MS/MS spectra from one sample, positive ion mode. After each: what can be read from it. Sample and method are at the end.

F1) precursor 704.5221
704.522,12 [C38H75NO8P+ precursor]
563.503,9 [C36H67O4+ (loss of C2H8NO4P)]
184.073,100 [C5H15NO4P+]
125.000,23 [C2H6O4P+]
86.096,34 [C5H12N+]
-> Ion formula C38H75NO8P+; adduct and structure open.

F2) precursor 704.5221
704.521,10 [C38H75NO8P+ precursor]
563.504,7 [C36H67O4+ (loss of C2H8NO4P)]
184.073,100 [C5H15NO4P+]
125.000,29 [C2H6O4P+]
86.096,40 [C5H12N+]
-> Ion formula C38H75NO8P+; adduct and structure open.

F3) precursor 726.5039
726.504,100 [C38H74NNaO8P+ precursor]
667.431,61 [C35H65NaO8P+ (loss of C3H9N)]
543.438,35 [C33H60NaO4+ (loss of C5H14NO4P)]
146.982,33 [C2H5NaO4P+]
86.096,40 [C5H12N+]
-> [M+Na]+ of PC 30:1, C38H74NO8P.

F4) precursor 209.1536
209.154,100 [C13H21O2+ precursor]
191.143,15 [C13H19O+ (loss of H2O)]
173.133,25 [C13H17+ (loss of 2 H2O)]
163.148,9 [C12H19+ (loss of CH2O2)]
149.133,11 [C11H17+ (loss of C2H4O2)]
147.117,6 [C11H15+ (loss of C2H6O2)]
131.086,9 [C10H11+ (loss of C3H10O2)]
109.101,8 [C8H13+ (loss of C5H8O2)]
107.086,14 [C8H11+ (loss of C5H10O2)]
97.065,6 [C6H9O+ (loss of C7H12O)]
95.086,34 [C7H11+ (loss of C6H10O2)]
93.070,11 [C7H9+ (loss of C6H12O2)]
81.070,37 [C6H9+ (loss of C7H12O2)]
67.054,15 [C5H7+ (loss of C8H14O2)]
-> Ion formula C13H21O2+; adduct and structure open.

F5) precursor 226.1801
226.180,100 [C13H24NO2+ precursor]
209.154,27 [C13H21O2+ (loss of NH3)]
191.143,17 [C13H19O+ (loss of H2O + NH3)]
173.133,35 [C13H17+ (loss of 2 H2O + NH3)]
163.148,16 [C12H19+ (loss of CH5NO2)]
107.086,16 [C8H11+ (loss of C5H13NO2)]
95.086,24 [C7H11+ (loss of C6H13NO2)]
81.070,28 [C6H9+ (loss of C7H15NO2)]
-> Ion formula C13H24NO2+; adduct and structure open.

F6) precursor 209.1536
209.154,53 [C13H21O2+ precursor]
173.133,21 [C13H17+ (loss of 2 H2O)]
131.086,20 [C10H11+ (loss of C3H10O2)]
107.086,33 [C8H11+ (loss of C5H10O2)]
97.065,17 [C6H9O+ (loss of C7H12O)]
95.086,79 [C7H11+ (loss of C6H10O2)]
93.070,35 [C7H9+ (loss of C6H12O2)]
81.070,100 [C6H9+ (loss of C7H12O2)]
79.054,31 [C6H7+ (loss of C7H14O2)]
67.054,57 [C5H7+ (loss of C8H14O2)]
55.054,25 [C4H7+ (loss of C9H14O2)]
-> Ion formula C13H21O2+; adduct and structure open.

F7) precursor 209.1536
209.154,100 [C13H21O2+ precursor]
191.143,14 [C13H19O+ (loss of H2O)]
173.133,22 [C13H17+ (loss of 2 H2O)]
163.148,8 [C12H19+ (loss of CH2O2)]
149.133,9 [C11H17+ (loss of C2H4O2)]
131.086,7 [C10H11+ (loss of C3H10O2)]
109.101,6 [C8H13+ (loss of C5H8O2)]
107.086,13 [C8H11+ (loss of C5H10O2)]
95.086,32 [C7H11+ (loss of C6H10O2)]
93.070,9 [C7H9+ (loss of C6H12O2)]
81.070,32 [C6H9+ (loss of C7H12O2)]
67.054,12 [C5H7+ (loss of C8H14O2)]
-> Ion formula C13H21O2+; adduct and structure open.

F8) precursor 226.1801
226.180,100 [C13H24NO2+ precursor]
209.154,29 [C13H21O2+ (loss of NH3)]
208.169,7 [C13H22NO+ (loss of H2O)]
191.143,18 [C13H19O+ (loss of H2O + NH3)]
180.175,6 [C12H22N+ (loss of CH2O2)]
173.133,40 [C13H17+ (loss of 2 H2O + NH3)]
163.148,18 [C12H19+ (loss of CH5NO2)]
149.133,8 [C11H17+ (loss of C2H7NO2)]
147.117,6 [C11H15+ (loss of C2H9NO2)]
131.086,11 [C10H11+ (loss of C3H13NO2)]
121.101,8 [C9H13+ (loss of C4H11NO2)]
107.086,18 [C8H11+ (loss of C5H13NO2)]
95.085,26 [C7H11+ (loss of C6H13NO2)]
93.070,12 [C7H9+ (loss of C6H15NO2)]
83.085,7 [C6H11+ (loss of C7H13NO2)]
81.070,30 [C6H9+ (loss of C7H15NO2)]
67.054,10 [C5H7+ (loss of C8H17NO2)]
-> Ion formula C13H24NO2+; adduct and structure open.

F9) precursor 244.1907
209.154,60 [C13H21O2+ (loss of H2O + NH3)]
95.086,55 [C7H11+ (loss of C6H15NO3)]
83.086,78 [C6H11+ (loss of C7H15NO3)]
81.070,90 [C6H9+ (loss of C7H17NO3)]
69.070,81 [C5H9+ (loss of C8H17NO3)]
55.054,100 [C4H7+ (loss of C9H19NO3)]
-> Ion formula C13H26NO3+; adduct and structure open.

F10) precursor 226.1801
226.180,100 [C13H24NO2+ precursor]
209.154,26 [C13H21O2+ (loss of NH3)]
208.170,9 [C13H22NO+ (loss of H2O)]
191.143,16 [C13H19O+ (loss of H2O + NH3)]
173.132,39 [C13H17+ (loss of 2 H2O + NH3)]
163.148,18 [C12H19+ (loss of CH5NO2)]
131.086,11 [C10H11+ (loss of C3H13NO2)]
121.101,9 [C9H13+ (loss of C4H11NO2)]
107.086,21 [C8H11+ (loss of C5H13NO2)]
95.086,27 [C7H11+ (loss of C6H13NO2)]
93.070,13 [C7H9+ (loss of C6H15NO2)]
83.085,10 [C6H11+ (loss of C7H13NO2)]
81.070,31 [C6H9+ (loss of C7H15NO2)]
67.054,11 [C5H7+ (loss of C8H17NO2)]
-> Ion formula C13H24NO2+; adduct and structure open.

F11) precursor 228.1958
228.196,100 [C13H26NO2+ precursor]
211.170,30 [C13H23O2+ (loss of NH3)]
193.159,50 [C13H21O+ (loss of H2O + NH3)]
175.148,61 [C13H19+ (loss of 2 H2O + NH3)]
151.148,10 [C11H19+ (loss of C2H7NO2)]
133.101,11 [C10H13+ (loss of C3H13NO2)]
109.101,43 [C8H13+ (loss of C5H13NO2)]
97.101,22 [C7H13+ (loss of C6H13NO2)]
95.086,65 [C7H11+ (loss of C6H15NO2)]
83.086,35 [C6H11+ (loss of C7H15NO2)]
81.070,27 [C6H9+ (loss of C7H17NO2)]
69.070,14 [C5H9+ (loss of C8H17NO2)]
67.054,20 [C5H7+ (loss of C8H19NO2)]
55.054,14 [C4H7+ (loss of C9H19NO2)]
-> Ion formula C13H26NO2+; adduct and structure open.

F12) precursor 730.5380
730.538,12 [C40H77NO8P+ precursor]
184.074,100 [C5H15NO4P+]
125.000,17 [C2H6O4P+]
86.096,26 [C5H12N+]
-> PC 32:2, C40H76NO8P, [M+H]+; phosphatidylcholine by its class-specific fragments.

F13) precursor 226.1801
226.180,100 [C13H24NO2+ precursor]
209.154,25 [C13H21O2+ (loss of NH3)]
173.133,37 [C13H17+ (loss of 2 H2O + NH3)]
107.085,19 [C8H11+ (loss of C5H13NO2)]
95.086,28 [C7H11+ (loss of C6H13NO2)]
81.070,31 [C6H9+ (loss of C7H15NO2)]
-> Ion formula C13H24NO2+; adduct and structure open.

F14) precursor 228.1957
228.196,100 [C13H26NO2+ precursor]
211.169,32 [C13H23O2+ (loss of NH3)]
193.159,60 [C13H21O+ (loss of H2O + NH3)]
175.148,67 [C13H19+ (loss of 2 H2O + NH3)]
109.101,48 [C8H13+ (loss of C5H13NO2)]
95.086,73 [C7H11+ (loss of C6H15NO2)]
83.086,35 [C6H11+ (loss of C7H15NO2)]
81.070,32 [C6H9+ (loss of C7H17NO2)]
-> Ion formula C13H26NO2+; adduct and structure open.

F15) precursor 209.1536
209.154,100 [C13H21O2+ precursor]
191.143,14 [C13H19O+ (loss of H2O)]
173.133,22 [C13H17+ (loss of 2 H2O)]
107.086,14 [C8H11+ (loss of C5H10O2)]
95.086,33 [C7H11+ (loss of C6H10O2)]
93.070,10 [C7H9+ (loss of C6H12O2)]
81.070,34 [C6H9+ (loss of C7H12O2)]
67.054,13 [C5H7+ (loss of C8H14O2)]
-> Ion formula C13H21O2+; adduct and structure open.

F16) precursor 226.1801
226.180,100 [C13H24NO2+ precursor]
209.154,24 [C13H21O2+ (loss of NH3)]
208.170,8 [C13H22NO+ (loss of H2O)]
191.143,16 [C13H19O+ (loss of H2O + NH3)]
180.175,7 [C12H22N+ (loss of CH2O2)]
173.133,35 [C13H17+ (loss of 2 H2O + NH3)]
163.148,15 [C12H19+ (loss of CH5NO2)]
131.086,8 [C10H11+ (loss of C3H13NO2)]
121.101,7 [C9H13+ (loss of C4H11NO2)]
107.086,16 [C8H11+ (loss of C5H13NO2)]
95.086,24 [C7H11+ (loss of C6H13NO2)]
93.070,10 [C7H9+ (loss of C6H15NO2)]
83.086,9 [C6H11+ (loss of C7H13NO2)]
81.070,26 [C6H9+ (loss of C7H15NO2)]
67.054,9 [C5H7+ (loss of C8H17NO2)]
-> Ion formula C13H24NO2+; adduct and structure open.

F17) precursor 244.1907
244.191,100 [C13H26NO3+ precursor]
227.164,12 [C13H23O3+ (loss of NH3)]
198.185,15 [C12H24NO+ (loss of CH2O2)]
181.159,59 [C12H21O+ (loss of CH5NO2)]
163.148,54 [C12H19+ (loss of CH7NO3)]
121.101,15 [C9H13+ (loss of C4H13NO3)]
107.086,12 [C8H11+ (loss of C5H15NO3)]
97.101,32 [C7H13+ (loss of C6H13NO3)]
95.086,15 [C7H11+ (loss of C6H15NO3)]
83.086,39 [C6H11+ (loss of C7H15NO3)]
81.070,24 [C6H9+ (loss of C7H17NO3)]
69.070,17 [C5H9+ (loss of C8H17NO3)]
55.054,15 [C4H7+ (loss of C9H19NO3)]
-> Ion formula C13H26NO3+; adduct and structure open.

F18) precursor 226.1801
226.181,62 [C13H24NO2+ precursor]
173.133,48 [C13H17+ (loss of 2 H2O + NH3)]
95.086,75 [C7H11+ (loss of C6H13NO2)]
81.070,100 [C6H9+ (loss of C7H15NO2)]
67.054,51 [C5H7+ (loss of C8H17NO2)]
-> Ion formula C13H24NO2+; adduct and structure open.
